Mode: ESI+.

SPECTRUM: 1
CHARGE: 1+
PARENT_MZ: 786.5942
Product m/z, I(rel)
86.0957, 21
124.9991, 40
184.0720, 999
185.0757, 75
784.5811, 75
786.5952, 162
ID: Level 3: PC 36:2 | C44H84NO8P | [M+H]+. RT = 15.4 min Energy setting: 20.
Fragment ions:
  786.5952 precursor
  184.0720 C5H15NO4P+

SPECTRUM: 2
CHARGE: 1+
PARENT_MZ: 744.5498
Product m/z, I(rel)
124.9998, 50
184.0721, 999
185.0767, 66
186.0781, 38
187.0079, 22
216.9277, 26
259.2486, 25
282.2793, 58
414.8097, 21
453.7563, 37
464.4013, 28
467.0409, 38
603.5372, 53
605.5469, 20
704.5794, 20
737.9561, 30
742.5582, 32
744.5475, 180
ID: The ion is C41H79NO8P+. Class: Glycerophospholipids. RT = 15.3 min Energy setting: 20.
Fragment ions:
  744.5475 precursor
  184.0721 C5H15NO4P+
  124.9998 C2H6O4P+

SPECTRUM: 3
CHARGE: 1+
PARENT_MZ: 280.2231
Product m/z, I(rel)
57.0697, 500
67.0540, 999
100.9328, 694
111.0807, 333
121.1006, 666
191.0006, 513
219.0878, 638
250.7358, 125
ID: Ion C15H31NNaO2+, likely [M+Na]+ of C15H31NO2; structure open. Another ion of the same compound would help confirm this. RT = 15.3 min Energy setting: 20.
Fragment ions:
  121.1006 C9H13+ loss of C6H18NNaO2
  111.0807 C7H11O+ loss of C8H20NNaO
  67.0540 C5H7+
  57.0697 C4H9+

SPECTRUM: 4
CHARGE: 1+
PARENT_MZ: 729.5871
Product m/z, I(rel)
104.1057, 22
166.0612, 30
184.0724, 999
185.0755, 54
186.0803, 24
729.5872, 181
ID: SM 36:2;O2, C41H81N2O6P, [M+H]+; sphingomyelin by its class-specific fragments. RT = 15.3 min Energy setting: 20.
Fragment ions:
  729.5872 precursor
  184.0724 C5H15NO4P+

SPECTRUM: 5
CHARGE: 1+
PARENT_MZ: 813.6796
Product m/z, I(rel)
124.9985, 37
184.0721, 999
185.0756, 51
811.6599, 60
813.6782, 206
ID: [M+H]+ of SM 42:2;O2, C47H93N2O6P (rule-based lipid annotation). RT = 15.3 min Energy setting: 20.
Fragment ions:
  813.6782 precursor
  184.0721 C5H15NO4P+

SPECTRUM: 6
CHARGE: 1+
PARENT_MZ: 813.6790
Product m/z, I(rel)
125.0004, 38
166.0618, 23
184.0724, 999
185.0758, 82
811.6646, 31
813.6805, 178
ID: [M+H]+ of SM 42:2;O2, C47H93N2O6P (rule-based lipid annotation). RT = 15.3 min Energy setting: 20.
Fragment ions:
  813.6805 precursor
  184.0724 C5H15NO4P+

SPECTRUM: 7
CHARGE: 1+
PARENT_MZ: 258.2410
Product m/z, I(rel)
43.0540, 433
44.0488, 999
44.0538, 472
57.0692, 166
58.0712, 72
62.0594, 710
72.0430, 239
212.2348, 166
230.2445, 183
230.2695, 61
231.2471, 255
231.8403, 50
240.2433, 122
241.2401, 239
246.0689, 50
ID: [M+H]+ of NAE 13:0, C15H31NO2 (rule-based lipid annotation). RT = 15.4 min Energy setting: 20.
Fragment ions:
  62.0594 C2H8NO+ loss of C13H24O
  57.0692 C4H9+
  44.0488 C2H6N+
  43.0540 C3H7+

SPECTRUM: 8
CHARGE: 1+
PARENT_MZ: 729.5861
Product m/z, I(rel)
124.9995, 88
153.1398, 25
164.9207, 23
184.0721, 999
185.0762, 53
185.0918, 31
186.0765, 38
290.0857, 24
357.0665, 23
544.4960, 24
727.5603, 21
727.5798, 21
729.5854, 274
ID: sphingomyelin; SM 36:2;O2; C41H81N2O6P; [M+H]+. RT = 15.3 min Energy setting: 20.
Fragment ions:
  729.5854 precursor
  184.0721 C5H15NO4P+
  124.9995 C2H6O4P+

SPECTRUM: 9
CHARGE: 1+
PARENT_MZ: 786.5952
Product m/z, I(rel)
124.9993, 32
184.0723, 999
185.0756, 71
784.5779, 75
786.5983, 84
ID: phosphatidylcholine; PC 36:2; C44H84NO8P; [M+H]+. RT = 15.4 min Energy setting: 20.
Fragment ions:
  786.5983 precursor
  184.0723 C5H15NO4P+

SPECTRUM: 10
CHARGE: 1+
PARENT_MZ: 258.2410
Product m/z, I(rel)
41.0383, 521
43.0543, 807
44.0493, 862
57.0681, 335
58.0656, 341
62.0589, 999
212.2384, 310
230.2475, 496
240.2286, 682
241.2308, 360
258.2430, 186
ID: Fragments are those of a N-acylethanolamine. Mass fits NAE 13:0, C15H31NO2, as [M+H]+. RT = 15.3 min Energy setting: 20.
Fragment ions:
  258.2430 precursor
  230.2475 C14H32NO+ loss of CO
  62.0589 C2H8NO+ loss of C13H24O
  58.0656 C3H8N+
  44.0493 C2H6N+
  43.0543 C3H7+
  41.0383 C3H5+

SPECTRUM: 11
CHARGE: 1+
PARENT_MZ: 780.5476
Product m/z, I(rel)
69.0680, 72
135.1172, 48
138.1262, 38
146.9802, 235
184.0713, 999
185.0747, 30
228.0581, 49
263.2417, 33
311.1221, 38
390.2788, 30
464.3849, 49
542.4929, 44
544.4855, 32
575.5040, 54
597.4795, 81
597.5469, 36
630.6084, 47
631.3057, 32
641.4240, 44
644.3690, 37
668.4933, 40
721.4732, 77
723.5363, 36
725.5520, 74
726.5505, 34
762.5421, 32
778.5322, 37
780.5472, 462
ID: The ion is C42H80NNaO8P+. Another ion of the same compound would help confirm this. RT = 15.3 min Energy setting: 20.
Fragment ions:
  780.5472 precursor
  721.4732 C39H71NaO8P+ loss of C3H9N
  184.0713 C9H12O4+•
  146.9802 C2H5NaO4P+
  135.1172 C10H15+

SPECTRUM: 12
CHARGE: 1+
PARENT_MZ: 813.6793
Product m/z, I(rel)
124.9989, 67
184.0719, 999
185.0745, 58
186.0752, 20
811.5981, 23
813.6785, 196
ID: [M+H]+ of SM 42:2;O2, C47H93N2O6P (rule-based lipid annotation). RT = 15.3 min Energy setting: 20.
Fragment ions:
  813.6785 precursor
  184.0719 C5H15NO4P+
  124.9989 C2H6O4P+

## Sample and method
Organism: Homo sapiens
Acquired on: Bruker TIMS tof MS
Preparation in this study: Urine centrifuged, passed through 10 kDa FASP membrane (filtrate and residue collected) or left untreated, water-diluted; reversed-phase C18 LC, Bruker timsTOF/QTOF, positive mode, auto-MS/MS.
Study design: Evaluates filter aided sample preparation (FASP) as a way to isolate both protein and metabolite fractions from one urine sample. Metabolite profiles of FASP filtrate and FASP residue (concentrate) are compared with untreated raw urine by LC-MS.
Material: urine
Extract: FASP residue (concentrate)
Sample: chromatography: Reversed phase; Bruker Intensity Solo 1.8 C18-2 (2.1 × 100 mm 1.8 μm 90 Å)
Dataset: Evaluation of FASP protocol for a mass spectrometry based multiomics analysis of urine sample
